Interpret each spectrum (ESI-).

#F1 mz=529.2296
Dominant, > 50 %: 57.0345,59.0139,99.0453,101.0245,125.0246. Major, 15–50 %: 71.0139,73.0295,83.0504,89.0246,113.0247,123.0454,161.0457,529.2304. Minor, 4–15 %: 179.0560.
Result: The ion is C25H37O12-. (p = 1.00). Energy setting: 27.5.
Peak assignments: 57.0345 C3H5O- | 59.0139 C2H3O2- | 71.0139 C3H3O2- | 73.0295 C3H5O2- | 83.0504 C5H7O- | 89.0246 C3H5O3- | 99.0453 C5H7O2- | 101.0245 C4H5O3- | 113.0247 C5H5O3- | 123.0454 C7H7O2- | 125.0246 C6H5O3- | 161.0457 C6H9O5- | 179.0560 C6H11O6- | 529.2304 precursor

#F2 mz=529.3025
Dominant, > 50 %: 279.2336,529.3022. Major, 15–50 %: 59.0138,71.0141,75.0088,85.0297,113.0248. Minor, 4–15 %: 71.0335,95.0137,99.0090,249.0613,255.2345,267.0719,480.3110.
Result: The ion is C27H45O10-. Likely class: Fatty Acyls. (p = 1.00). Energy setting: 27.5.
Peak assignments: 59.0138 C2H3O2- | 71.0141 C3H3O2- | 75.0088 C2H3O3- | 85.0297 C4H5O2- | 95.0137 C5H3O2- | 99.0090 C4H3O3- | 113.0248 C5H5O3- | 249.0613 C9H13O8- | 267.0719 C9H15O9- | 279.2336 C18H31O2- | 529.3022 precursor

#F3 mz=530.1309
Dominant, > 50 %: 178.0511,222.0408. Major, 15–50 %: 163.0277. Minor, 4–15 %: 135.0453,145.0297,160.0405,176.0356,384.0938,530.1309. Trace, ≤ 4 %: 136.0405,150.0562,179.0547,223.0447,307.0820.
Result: Ion formula probably C25H24NO12-. (p = 0.70). Energy setting: 27.5.
Peak assignments: 135.0453 C8H7O2- | 145.0297 C9H5O2- | 160.0405 C9H6NO2- | 163.0277 C8H5NO3-• | 176.0356 C9H6NO3- | 178.0511 C9H8NO3- | 222.0408 C10H8NO5- | 384.0938 C16H18NO10- | 530.1309 precursor

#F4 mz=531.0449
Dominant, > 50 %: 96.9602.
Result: Unknown. Energy setting: 27.5.

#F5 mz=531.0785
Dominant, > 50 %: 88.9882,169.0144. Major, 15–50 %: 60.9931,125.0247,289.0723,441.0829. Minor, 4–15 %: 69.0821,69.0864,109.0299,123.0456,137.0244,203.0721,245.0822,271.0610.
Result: Ion C24H19O14-, likely [M-H]- of C24H20O14; structure open. (p = 0.96). Energy setting: 27.5.
Peak assignments: 60.9931 CHO3- | 88.9882 C2HO4- | 109.0299 C6H5O2- | 123.0456 C7H7O2- | 125.0247 C6H5O3- | 137.0244 C7H5O3- | 169.0144 C7H5O5- | 203.0721 C12H11O3- | 245.0822 C14H13O4- | 271.0610 C15H11O5- | 289.0723 C15H13O6- | 441.0829 C22H17O10- (loss of C2H2O4)

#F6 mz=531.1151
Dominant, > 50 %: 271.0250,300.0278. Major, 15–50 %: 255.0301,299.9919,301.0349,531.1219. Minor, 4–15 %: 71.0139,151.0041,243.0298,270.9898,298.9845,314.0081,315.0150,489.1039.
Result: Ion C25H23O13-, likely [M-H]- of C25H24O13; structure open. Likely class: Flavonoids. (p = 0.96). Energy setting: 27.5.
Peak assignments: 71.0139 C3H3O2- | 243.0298 C13H7O5- | 300.0278 C15H8O7-• | 301.0349 C15H9O7- | 489.1039 C23H21O12- (loss of C2H2O)

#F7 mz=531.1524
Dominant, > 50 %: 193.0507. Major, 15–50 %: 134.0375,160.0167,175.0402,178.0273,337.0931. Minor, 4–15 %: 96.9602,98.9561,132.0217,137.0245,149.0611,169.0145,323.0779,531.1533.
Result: The ion is C26H27O12-. Likely class: Cinnamic acids and derivatives. (p = 0.98). Energy setting: 27.5.
Peak assignments: 134.0375 C8H6O2-• | 137.0245 C7H5O3- | 149.0611 C9H9O2- | 169.0145 C7H5O5- | 175.0402 C10H7O3- | 178.0273 C9H6O4-• | 193.0507 C10H9O4- | 323.0779 C15H15O8- | 337.0931 C16H17O8- | 531.1533 precursor

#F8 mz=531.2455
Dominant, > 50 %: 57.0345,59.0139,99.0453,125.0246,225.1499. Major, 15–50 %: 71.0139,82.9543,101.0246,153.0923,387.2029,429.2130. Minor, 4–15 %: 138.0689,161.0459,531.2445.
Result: The ion is C25H39O12-. Likely class: Saccharolipids. (p = 1.00). Energy setting: 27.5.
Peak assignments: 57.0345 C3H5O- | 59.0139 C2H3O2- | 71.0139 C3H3O2- | 99.0453 C5H7O2- | 101.0246 C4H5O3- | 125.0246 C6H5O3- | 138.0689 C8H10O2-• | 153.0923 C9H13O2- | 161.0459 C6H9O5- | 225.1499 C13H21O3- | 387.2029 C19H31O8- | 429.2130 C21H33O9- | 531.2445 precursor

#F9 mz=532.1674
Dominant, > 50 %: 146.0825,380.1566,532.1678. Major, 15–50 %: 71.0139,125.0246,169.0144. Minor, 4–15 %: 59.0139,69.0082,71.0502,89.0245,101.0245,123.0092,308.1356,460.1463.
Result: Ion C22H30NO14-, likely [M-H]- of C22H31NO14; structure open. (p = 0.99). Energy setting: 27.5.
Peak assignments: 59.0139 C2H3O2- | 71.0139 C3H3O2- | 71.0502 C4H7O- | 89.0245 C3H5O3- | 101.0245 C4H5O3- | 125.0246 C6H5O3- | 146.0825 C6H12NO3- | 169.0144 C7H5O5- | 308.1356 C12H22NO8- | 380.1566 C15H26NO10- | 460.1463 C19H26NO12- (loss of C3H4O2) | 532.1678 precursor

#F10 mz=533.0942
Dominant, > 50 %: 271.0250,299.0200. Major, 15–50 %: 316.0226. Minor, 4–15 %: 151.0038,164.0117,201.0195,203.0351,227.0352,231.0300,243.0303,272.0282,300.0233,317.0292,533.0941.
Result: Ion C24H21O14-, likely [M-H]- of C24H22O14; structure open. Likely class: Flavonoids. (p = 0.98). Energy setting: 27.5.
Peak assignments: 203.0351 C11H7O4- | 227.0352 C13H7O4- | 231.0300 C12H7O5- | 243.0303 C13H7O5- | 316.0226 C15H8O8-• | 533.0941 precursor

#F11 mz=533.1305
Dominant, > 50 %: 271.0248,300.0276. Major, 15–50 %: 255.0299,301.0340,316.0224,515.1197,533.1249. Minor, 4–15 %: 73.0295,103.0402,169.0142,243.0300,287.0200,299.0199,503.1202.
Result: Ion C25H25O13-, likely [M-H]- of C25H26O13; structure open. Likely class: Flavonoids. (p = 0.97). Energy setting: 27.5.
Peak assignments: 73.0295 C3H5O2- | 103.0402 C4H7O3- | 169.0142 C7H5O5- | 243.0300 C13H7O5- | 300.0276 C15H8O7-• | 316.0224 C15H8O8-• | 503.1202 C24H23O12- (loss of CH2O) | 515.1197 C25H23O12- (loss of H2O) | 533.1249 precursor

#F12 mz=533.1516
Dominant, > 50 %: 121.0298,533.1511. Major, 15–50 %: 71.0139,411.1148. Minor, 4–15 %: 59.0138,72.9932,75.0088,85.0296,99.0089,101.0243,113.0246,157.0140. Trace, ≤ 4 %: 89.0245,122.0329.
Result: Level 3: related to the [M-H]- ion of 6-(3-benzoyloxy-2-hydroxypropoxy)-3,4,5-trihydroxyoxane-2-carboxylic acid, O=C(OCC(O)COC1OC(C(=O)O)C(O)C(O)C1O)c1ccccc1, with +C6H10O5 (+162.0528 Da). 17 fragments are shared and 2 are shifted. Formula C22H30O15, [M-H]-. Treat the relationship as a lead only. Energy setting: 27.5.
Peak assignments: 59.0138 C2H3O2- | 71.0139 C3H3O2- | 72.9932 C2HO3- | 75.0088 C2H3O3- | 85.0296 C4H5O2- | 89.0245 C3H5O3- | 99.0089 C4H3O3- | 113.0246 C5H5O3- | 121.0298 C7H5O2- | 157.0140 C6H5O5- | 411.1148 C15H23O13- | 533.1511 precursor

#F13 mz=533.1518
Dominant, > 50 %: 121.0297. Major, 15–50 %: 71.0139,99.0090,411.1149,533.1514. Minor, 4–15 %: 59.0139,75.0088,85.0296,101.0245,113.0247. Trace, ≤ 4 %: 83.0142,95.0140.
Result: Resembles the [M-H]- spectrum of 6-(3-benzoyloxy-2-hydroxypropoxy)-3,4,5-trihydroxyoxane-2-carboxylic acid (O=C(OCC(O)COC1OC(C(=O)O)C(O)C(O)C1O)c1ccccc1, m/z 371.0984); the precursor differs by +C6H10O5. (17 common, 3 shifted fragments) Formula C22H30O15, [M-H]-. Energy setting: 27.5.
Peak assignments: 59.0139 C2H3O2- | 71.0139 C3H3O2- | 75.0088 C2H3O3- | 83.0142 C4H3O2- | 85.0296 C4H5O2- | 95.0140 C5H3O2- | 99.0090 C4H3O3- | 113.0247 C5H5O3- | 121.0297 C7H5O2- | 411.1149 C15H23O13- | 533.1514 precursor

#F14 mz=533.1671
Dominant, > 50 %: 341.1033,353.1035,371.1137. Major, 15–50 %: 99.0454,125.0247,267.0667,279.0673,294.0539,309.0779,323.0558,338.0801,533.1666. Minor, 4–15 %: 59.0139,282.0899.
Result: Ion C26H29O12-, likely [M-H]- of C26H30O12; structure open. Likely class: 2-arylbenzofuran flavonoids. (p = 0.98). Energy setting: 27.5.
Chance of each structure for C26H30O12 [M-H]-: COc1cc(C2Oc3c(OC)cc(C=CC(=O)OC4OC(CO)C(O)C(O)C4O)cc3C2CO)ccc1O (in silico) (0.12) | Aegineoside, COc1cc(C2Oc3c(OC)cc(C=CC(=O)O)cc3C2CO)ccc1OC1OC(CO)C(O)C(O)C1O (0.05) | none of these (0.83)
Peak assignments: 59.0139 C2H3O2- | 99.0454 C5H7O2- | 125.0247 C6H5O3- | 267.0667 C16H11O4- | 279.0673 C17H11O4- | 282.0899 C17H14O4-• | 294.0539 C17H10O5-• | 309.0779 C18H13O5- | 323.0558 C18H11O6- | 338.0801 C19H14O6-• | 341.1033 C19H17O6- | 353.1035 C20H17O6- | 371.1137 C20H19O7- | 533.1666 precursor

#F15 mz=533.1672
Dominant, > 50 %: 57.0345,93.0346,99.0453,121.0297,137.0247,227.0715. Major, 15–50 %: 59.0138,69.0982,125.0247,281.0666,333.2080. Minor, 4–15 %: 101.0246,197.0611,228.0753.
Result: Ion C26H29O12-, likely [M-H]- of C26H30O12; structure open. (p = 0.97). Energy setting: 27.5.
Peak assignments: 57.0345 C3H5O- | 59.0138 C2H3O2- | 93.0346 C6H5O- | 99.0453 C5H7O2- | 101.0246 C4H5O3- | 121.0297 C7H5O2- | 125.0247 C6H5O3- | 137.0247 C7H5O3- | 197.0611 C13H9O2- | 227.0715 C14H11O3- | 281.0666 C13H13O7-

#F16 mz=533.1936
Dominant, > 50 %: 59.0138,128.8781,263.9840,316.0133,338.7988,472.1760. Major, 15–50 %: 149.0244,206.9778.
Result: Not annotated. Energy setting: 27.5.

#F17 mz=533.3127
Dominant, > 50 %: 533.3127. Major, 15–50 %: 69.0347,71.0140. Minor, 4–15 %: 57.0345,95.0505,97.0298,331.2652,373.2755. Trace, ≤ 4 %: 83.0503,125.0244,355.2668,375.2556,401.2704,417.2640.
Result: Ion C30H45O8-, likely [M-H]- of C30H46O8; structure open. (p = 0.92). Energy setting: 27.5.
Peak assignments: 57.0345 C3H5O- | 69.0347 C4H5O- | 71.0140 C3H3O2- | 83.0503 C5H7O- | 95.0505 C6H7O- | 97.0298 C5H5O2- | 125.0244 C6H5O3- | 331.2652 C22H35O2- | 373.2755 C24H37O3- | 375.2556 C23H35O4- | 401.2704 C25H37O4- | 417.2640 C25H37O5- | 533.3127 precursor

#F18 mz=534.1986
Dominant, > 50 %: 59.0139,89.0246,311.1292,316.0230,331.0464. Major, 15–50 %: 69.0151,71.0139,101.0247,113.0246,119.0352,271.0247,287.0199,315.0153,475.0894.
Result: Ion formula probably C26H32NO11-. (p = 0.86). Energy setting: 27.5.
Peak assignments: 59.0139 C2H3O2- | 71.0139 C3H3O2- | 89.0246 C3H5O3- | 101.0247 C4H5O3- | 113.0246 C5H5O3- | 119.0352 C4H7O4- | 311.1292 C19H19O4- | 316.0230 C15H8O8-• | 331.0464 C16H11O8-

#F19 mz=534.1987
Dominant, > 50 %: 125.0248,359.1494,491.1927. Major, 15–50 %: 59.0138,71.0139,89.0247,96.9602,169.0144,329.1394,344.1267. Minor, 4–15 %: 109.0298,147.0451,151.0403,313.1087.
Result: Ion formula probably C26H32NO11-. (p = 0.59). Energy setting: 27.5.
Peak assignments: 59.0138 C2H3O2- | 71.0139 C3H3O2- | 89.0247 C3H5O3- | 109.0298 C6H5O2- | 125.0248 C6H5O3- | 147.0451 C9H7O2- | 151.0403 C8H7O3- | 169.0144 C7H5O5- | 313.1087 C18H17O5- | 329.1394 C19H21O5- | 344.1267 C19H20O6-• | 359.1494 C20H23O6- | 491.1927 C25H31O10- (loss of HNCO)

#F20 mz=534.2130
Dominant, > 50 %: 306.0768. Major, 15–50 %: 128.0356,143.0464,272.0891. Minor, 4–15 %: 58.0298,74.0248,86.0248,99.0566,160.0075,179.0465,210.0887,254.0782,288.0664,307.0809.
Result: Ion C22H36N3O10S-, likely [M-H]- of C22H37N3O10S; structure open. Likely class: Carboxylic acids and derivatives. (p = 0.96). Energy setting: 27.5.
Peak assignments: 58.0298 C2H4NO- | 74.0248 C2H4NO2- | 86.0248 C3H4NO2- | 99.0566 C4H7N2O- | 128.0356 C5H6NO3- | 143.0464 C5H7N2O3- | 160.0075 C5H6NO3S- | 179.0465 C8H7N2O3- | 210.0887 C9H12N3O3- | 254.0782 C10H12N3O5- | 272.0891 C10H14N3O6- | 306.0768 C10H16N3O6S-

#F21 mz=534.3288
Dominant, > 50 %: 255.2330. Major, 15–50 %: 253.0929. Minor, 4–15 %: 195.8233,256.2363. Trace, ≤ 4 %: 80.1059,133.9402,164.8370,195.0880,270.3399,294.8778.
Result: The ion is C26H48NO10-. (p = 0.98). Energy setting: 27.5.
Peak assignments: 253.0929 C9H17O8- | 255.2330 C16H31O2-

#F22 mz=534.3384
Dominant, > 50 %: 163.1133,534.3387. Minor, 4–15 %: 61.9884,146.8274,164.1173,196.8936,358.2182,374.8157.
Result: Not annotated. Energy setting: 27.5.

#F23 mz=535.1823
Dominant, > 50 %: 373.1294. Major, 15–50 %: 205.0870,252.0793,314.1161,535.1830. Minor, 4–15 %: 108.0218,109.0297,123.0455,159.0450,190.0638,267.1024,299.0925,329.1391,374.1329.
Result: Ion C26H31O12-, likely [M-H]- of C26H32O12; structure open. (p = 0.99). Energy setting: 27.5.
Peak assignments: 108.0218 C6H4O2-• | 109.0297 C6H5O2- | 123.0455 C7H7O2- | 159.0450 C10H7O2- | 190.0638 C11H10O3-• | 205.0870 C12H13O3- | 252.0793 C16H12O3-• | 267.1024 C17H15O3- | 299.0925 C17H15O5- | 314.1161 C18H18O5-• | 329.1391 C19H21O5- | 373.1294 C20H21O7- | 535.1830 precursor

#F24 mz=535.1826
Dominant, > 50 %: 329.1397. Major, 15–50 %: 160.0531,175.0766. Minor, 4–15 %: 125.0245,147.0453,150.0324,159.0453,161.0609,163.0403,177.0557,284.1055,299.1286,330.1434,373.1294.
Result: Ion C26H31O12-, likely [M-H]- of C26H32O12; structure open. (p = 0.99). Energy setting: 27.5.
Peak assignments: 125.0245 C6H5O3- | 147.0453 C9H7O2- | 159.0453 C10H7O2- | 160.0531 C10H8O2-• | 161.0609 C10H9O2- | 163.0403 C9H7O3- | 175.0766 C11H11O2- | 177.0557 C10H9O3- | 299.1286 C18H19O4- | 329.1397 C19H21O5- | 373.1294 C20H21O7-

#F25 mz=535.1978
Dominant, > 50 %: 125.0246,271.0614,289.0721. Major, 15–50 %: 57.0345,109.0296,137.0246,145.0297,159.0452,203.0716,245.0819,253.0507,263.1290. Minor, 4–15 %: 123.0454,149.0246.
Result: Ion formula probably C30H31O9-. (p = 0.69). Energy setting: 27.5.
Peak assignments: 57.0345 C3H5O- | 109.0296 C6H5O2- | 123.0454 C7H7O2- | 125.0246 C6H5O3- | 137.0246 C7H5O3- | 145.0297 C9H5O2- | 149.0246 C8H5O3- | 159.0452 C10H7O2- | 203.0716 C12H11O3- | 245.0819 C14H13O4- | 253.0507 C15H9O4- | 263.1290 C15H19O4- | 271.0614 C15H11O5- | 289.0721 C15H13O6-

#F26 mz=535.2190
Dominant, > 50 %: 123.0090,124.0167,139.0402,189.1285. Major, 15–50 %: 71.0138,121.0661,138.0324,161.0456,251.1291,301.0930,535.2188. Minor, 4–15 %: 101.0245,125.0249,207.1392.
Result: Ion formula probably C27H35O11-. (p = 0.83). Energy setting: 27.5.
Peak assignments: 71.0138 C3H3O2- | 101.0245 C4H5O3- | 121.0661 C8H9O- | 124.0167 C6H4O3-• | 125.0249 C6H5O3- | 138.0324 C7H6O3-• | 139.0402 C7H7O3- | 161.0456 C6H9O5- | 189.1285 C13H17O- | 207.1392 C13H19O2- | 251.1291 C14H19O4- | 301.0930 C13H17O8- | 535.2188 precursor

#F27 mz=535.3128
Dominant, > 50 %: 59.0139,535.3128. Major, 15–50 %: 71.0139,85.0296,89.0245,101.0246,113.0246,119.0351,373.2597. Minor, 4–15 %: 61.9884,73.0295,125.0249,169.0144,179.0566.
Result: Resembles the [M-H]- spectrum of a known compound (CCCCCCCCCCCCOC1OC(CO)C(OC2OC(CO)C(O)C(O)C2O)C(O)C1O, m/z 509.2967); the precursor differs by +C2H2. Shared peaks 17, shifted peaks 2. Likely C26H48O11, observed as [M-H]-. Probably C2H2 more (two carbons and a double bond); the site is not known. The formula is firmer than the structure. Energy setting: 27.5.
Peak assignments: 59.0139 C2H3O2- | 71.0139 C3H3O2- | 73.0295 C3H5O2- | 85.0296 C4H5O2- | 89.0245 C3H5O3- | 101.0246 C4H5O3- | 113.0246 C5H5O3- | 119.0351 C4H7O4- | 125.0249 C6H5O3- | 179.0566 C6H11O6- | 373.2597 C20H37O6- | 535.3128 precursor

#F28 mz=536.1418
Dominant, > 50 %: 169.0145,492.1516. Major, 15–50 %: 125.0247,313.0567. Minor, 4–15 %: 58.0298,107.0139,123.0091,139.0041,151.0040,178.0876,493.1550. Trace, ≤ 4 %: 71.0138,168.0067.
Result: Ion C24H26NO13-; neutral C24H27NO13, RDBE 12; structure open. Energy setting: 27.5.
Peak assignments: 58.0298 C2H4NO- | 125.0247 C6H5O3- | 169.0145 C7H5O5- | 178.0876 C10H12NO2- | 313.0567 C13H13O9- | 492.1516 C23H26NO11- (loss of CO2)

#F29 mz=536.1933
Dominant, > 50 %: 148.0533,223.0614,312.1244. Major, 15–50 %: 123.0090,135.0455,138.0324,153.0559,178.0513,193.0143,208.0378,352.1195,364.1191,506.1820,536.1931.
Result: C29H30NO9- fits the precursor and fragments; [M-H]- of C29H31NO9. Structure not assigned. Energy setting: 27.5.
Peak assignments: 135.0455 C8H7O2- | 138.0324 C7H6O3-• | 148.0533 C9H8O2-• | 153.0559 C8H9O3- | 178.0513 C9H8NO3- | 193.0143 C9H5O5- | 208.0378 C10H8O5-• | 223.0614 C11H11O5- | 312.1244 C18H18NO4- | 352.1195 C20H18NO5- | 364.1191 C21H18NO5- | 506.1820 C28H28NO8- (loss of CH2O) | 536.1931 precursor

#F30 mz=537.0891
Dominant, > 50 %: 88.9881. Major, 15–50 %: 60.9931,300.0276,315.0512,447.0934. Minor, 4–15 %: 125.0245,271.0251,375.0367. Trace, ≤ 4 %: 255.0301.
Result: Ion formula probably C23H21O15-. (p = 0.79). Energy setting: 27.5.
Peak assignments: 60.9931 CHO3- | 88.9881 C2HO4- | 125.0245 C6H5O3- | 300.0276 C15H8O7-• | 315.0512 C16H11O7- | 375.0367 C17H11O10- | 447.0934 C21H19O11- (loss of C2H2O4)

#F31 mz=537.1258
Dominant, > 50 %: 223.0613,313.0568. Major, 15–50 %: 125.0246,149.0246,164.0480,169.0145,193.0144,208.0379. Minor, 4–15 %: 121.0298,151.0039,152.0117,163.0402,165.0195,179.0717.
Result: The ion is C24H25O14-. (p = 1.00). Energy setting: 27.5.
Peak assignments: 121.0298 C7H5O2- | 125.0246 C6H5O3- | 149.0246 C8H5O3- | 163.0402 C9H7O3- | 164.0480 C9H8O3-• | 165.0195 C8H5O4- | 169.0145 C7H5O5- | 179.0717 C10H11O3- | 193.0144 C9H5O5- | 208.0379 C10H8O5-• | 223.0613 C11H11O5- | 313.0568 C13H13O9-

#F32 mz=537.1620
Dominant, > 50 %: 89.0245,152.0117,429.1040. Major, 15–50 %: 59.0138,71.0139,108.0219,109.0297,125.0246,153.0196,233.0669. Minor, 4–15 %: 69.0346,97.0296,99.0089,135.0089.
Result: Ion C25H29O13-, likely [M-H]- of C25H30O13; structure open. (p = 1.00). Energy setting: 27.5.
Peak assignments: 59.0138 C2H3O2- | 69.0346 C4H5O- | 71.0139 C3H3O2- | 89.0245 C3H5O3- | 97.0296 C5H5O2- | 99.0089 C4H3O3- | 108.0219 C6H4O2-• | 109.0297 C6H5O2- | 125.0246 C6H5O3- | 152.0117 C7H4O4-• | 153.0196 C7H5O4- | 233.0669 C9H13O7- | 429.1040 C18H21O12-

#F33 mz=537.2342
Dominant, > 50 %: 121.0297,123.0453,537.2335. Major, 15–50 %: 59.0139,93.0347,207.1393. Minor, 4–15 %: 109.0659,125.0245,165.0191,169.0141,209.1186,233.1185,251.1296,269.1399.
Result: Ion C27H37O11-, likely [M-H]- of C27H38O11; structure open. (p = 0.85). Energy setting: 27.5.
Peak assignments: 59.0139 C2H3O2- | 93.0347 C6H5O- | 109.0659 C7H9O- | 121.0297 C7H5O2- | 123.0453 C7H7O2- | 125.0245 C6H5O3- | 165.0191 C8H5O4- | 169.0141 C7H5O5- | 207.1393 C13H19O2- | 209.1186 C12H17O3- | 233.1185 C14H17O3- | 251.1296 C14H19O4- | 269.1399 C14H21O5- | 537.2335 precursor

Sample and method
Species named by the depositors: Persicaria chinensis
Instrument: Q Exactive
Study: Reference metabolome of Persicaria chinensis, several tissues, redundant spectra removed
